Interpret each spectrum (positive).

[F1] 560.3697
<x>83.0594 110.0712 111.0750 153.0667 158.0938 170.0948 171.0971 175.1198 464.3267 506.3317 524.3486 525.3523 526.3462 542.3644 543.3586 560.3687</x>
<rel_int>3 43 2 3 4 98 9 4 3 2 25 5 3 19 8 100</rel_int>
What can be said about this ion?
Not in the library, but it fragments like His-bMCA (CC(CCC(=O)NC(Cc1c[nH]cn1)C(=O)O)C1CCC2C3C(O)C(O)C4CC(O)CCC4(C)C3CCC12C) offset by +14.0157 = +CH2. Ion C31H50N3O6+, neutral C31H49N3O6. Suggests one more CH2 (methylated form or homolog). Elutes at 3.6 min.
Peaks: 83.0594 = C4H7N2+ | 110.0712 = C5H8N3+ | 170.0948 = C7H12N3O2+ | 464.3267 = C29H42N3O2+ (loss of C2H8O4) | 524.3486 = C31H46N3O4+ (loss of 2 H2O) | 542.3644 = C31H48N3O5+ (loss of H2O) | 560.3687 = C31H50N3O6+ (precursor)

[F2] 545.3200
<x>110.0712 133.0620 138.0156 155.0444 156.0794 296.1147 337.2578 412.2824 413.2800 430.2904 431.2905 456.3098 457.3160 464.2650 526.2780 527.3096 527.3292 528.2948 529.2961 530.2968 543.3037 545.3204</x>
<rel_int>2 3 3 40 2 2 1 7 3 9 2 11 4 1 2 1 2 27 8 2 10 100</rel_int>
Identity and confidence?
Likely formula C28H46N2O7 ([M+Na]+, ion C28H46N2NaO7+). (p = 0.94). Elutes at 3.8 min.
Peaks: 138.0156 = C4H5NNaO3+ | 156.0794 = C9H11NNa+ | 413.2800 = C23H38N2NaO3+ (loss of C5H8O4) | 528.2948 = C28H43NNaO7+ (loss of NH3) | 545.3204 = C28H46N2NaO7+ (precursor)

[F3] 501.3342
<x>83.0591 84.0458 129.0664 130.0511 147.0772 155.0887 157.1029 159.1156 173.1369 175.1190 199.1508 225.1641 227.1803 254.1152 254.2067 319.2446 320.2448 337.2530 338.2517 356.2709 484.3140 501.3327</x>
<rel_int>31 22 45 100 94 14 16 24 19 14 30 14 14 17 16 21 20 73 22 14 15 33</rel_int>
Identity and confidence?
Ion formula C29H45N2O5+; adduct and structure open. (p = 0.99). Elutes at 3.9 min.
Peaks: 83.0591 = C4H7N2+ | 84.0458 = C4H6NO+ | 129.0664 = C5H9N2O2+ | 130.0511 = C5H8NO3+ | 147.0772 = C5H11N2O3+ | 157.1029 = C12H13+ | 159.1156 = C7H15N2O2+ | 199.1508 = C15H19+ | 227.1803 = C17H23+ | 319.2446 = C24H31+ (loss of C5H14N2O5) | 320.2448 = C16H34NO5+ (loss of C13H11N) | 338.2517 = C23H32NO+ (loss of C6H13NO4) | 484.3140 = C29H42NO5+ (loss of NH3) | 501.3327 = C29H45N2O5+ (precursor)

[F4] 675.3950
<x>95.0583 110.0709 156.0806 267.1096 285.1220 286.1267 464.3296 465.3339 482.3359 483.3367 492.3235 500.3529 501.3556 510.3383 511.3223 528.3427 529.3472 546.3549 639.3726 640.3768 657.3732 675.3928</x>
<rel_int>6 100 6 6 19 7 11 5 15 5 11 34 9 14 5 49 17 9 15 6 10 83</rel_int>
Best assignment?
Tentative composition C35H55N4O9+. (p = 0.52). Elutes at 3.4 min.
Peaks: 110.0709 = C5H8N3+ | 156.0806 = C11H10N+ | 528.3427 = C30H46N3O5+ (loss of C5H9NO4) | 546.3549 = C30H48N3O6+ (loss of C5H7NO3) | 639.3726 = C35H51N4O7+ (loss of 2 H2O)

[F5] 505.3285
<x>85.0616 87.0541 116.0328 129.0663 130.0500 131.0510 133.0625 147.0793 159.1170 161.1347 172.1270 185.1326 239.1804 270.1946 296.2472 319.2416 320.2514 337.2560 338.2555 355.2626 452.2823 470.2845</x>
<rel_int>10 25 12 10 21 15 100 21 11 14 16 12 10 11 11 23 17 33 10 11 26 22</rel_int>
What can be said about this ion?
Likely formula C28H44N2O6 ([M+H]+, ion C28H45N2O6+). Likely class: Steroids and steroid derivatives. (p = 0.84). Elutes at 3.8 min.
Peaks: 87.0541 = C3H7N2O+ | 129.0663 = C5H9N2O2+ | 130.0500 = C5H8NO3+ | 131.0510 = C9H7O+ | 133.0625 = C4H9N2O3+ | 147.0793 = C5H11N2O3+ | 159.1170 = C12H15+ | 161.1347 = C12H17+ | 185.1326 = C14H17+ | 239.1804 = C18H23+ | 319.2416 = C19H31N2O2+ (loss of C9H14O4) | 337.2560 = C24H33O+ (loss of C4H12N2O5) | 338.2555 = C16H36NO6+ (loss of C12H9N) | 452.2823 = C28H38NO4+ (loss of 2 H2O + NH3)
Structure candidates for C28H44N2O6 [M+H]+, most likely first: 7-oxoargininolithocholic acid, CC(CCC(=O)NC(CC(N)=O)C(=O)O)C1CCC2C3C(=O)CC4CC(O)CCC4(C)C3CCC12C 23% | other 77%

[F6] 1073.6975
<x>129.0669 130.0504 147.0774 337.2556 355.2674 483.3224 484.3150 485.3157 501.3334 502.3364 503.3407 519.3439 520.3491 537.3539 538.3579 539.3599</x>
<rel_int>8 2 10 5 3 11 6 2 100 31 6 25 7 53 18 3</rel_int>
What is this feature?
Ion formula C58H97N4O14+; adduct and structure open. Likely class: Steroids and steroid derivatives. (p = 0.94). Elutes at 3.8 min.
Peaks: 129.0669 = C5H9N2O2+ | 147.0774 = C5H11N2O3+ | 337.2556 = C24H33O+

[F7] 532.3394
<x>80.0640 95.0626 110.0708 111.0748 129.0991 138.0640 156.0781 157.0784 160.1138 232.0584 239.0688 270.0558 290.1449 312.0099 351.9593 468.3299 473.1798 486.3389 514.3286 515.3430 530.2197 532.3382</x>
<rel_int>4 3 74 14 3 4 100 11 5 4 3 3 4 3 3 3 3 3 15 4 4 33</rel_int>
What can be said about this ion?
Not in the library, but it fragments like *NC(Cc1ncc[nH]1)C(=O)O with * = one 20:2 acyl chain offset by +86.0004 = +C3H2O3. So [M+H]+ of C29H45N3O6. The scaffold is a hypothesis. Elutes at 3.0 min.
Peaks: 95.0626 = C5H7N2+ | 110.0708 = C5H8N3+ | 156.0781 = C6H10N3O2+ | 157.0784 = C10H9N2+ | 486.3389 = C28H44N3O4+ (loss of CH2O2) | 514.3286 = C29H44N3O5+ (loss of H2O) | 532.3382 = C29H46N3O6+ (precursor)

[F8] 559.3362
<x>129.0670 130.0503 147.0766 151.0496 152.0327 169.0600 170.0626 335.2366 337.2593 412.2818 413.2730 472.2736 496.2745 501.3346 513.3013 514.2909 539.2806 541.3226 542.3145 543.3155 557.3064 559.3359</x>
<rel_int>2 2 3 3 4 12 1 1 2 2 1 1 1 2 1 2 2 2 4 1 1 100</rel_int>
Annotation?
Likely formula C29H48N2O7 ([M+Na]+, ion C29H48N2NaO7+). (p = 0.86). Elutes at 3.8 min.
Peaks: 147.0766 = C5H11N2O3+ | 152.0327 = C5H7NNaO3+ | 169.0600 = C5H10N2NaO3+ | 337.2593 = C17H37O6+ | 513.3013 = C27H42N2NaO6+ (loss of C2H6O) | 541.3226 = C29H46N2NaO6+ (loss of H2O) | 542.3145 = C29H45NNaO7+ (loss of NH3) | 559.3359 = C29H48N2NaO7+ (precursor)

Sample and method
MS platform: maXis
Run type: standard
Method: maXis Q-ToF LC-MS/MS
Material: synthetic conjugated bile acid mixture (bile acids CA, CDCA, DCA, HDCA, UDCA, muricholic acids with amino acids)
Data set: Synthetic Conjugated Bile Acid Mixtures qtof
Tags: bile acids, synthesis, standards
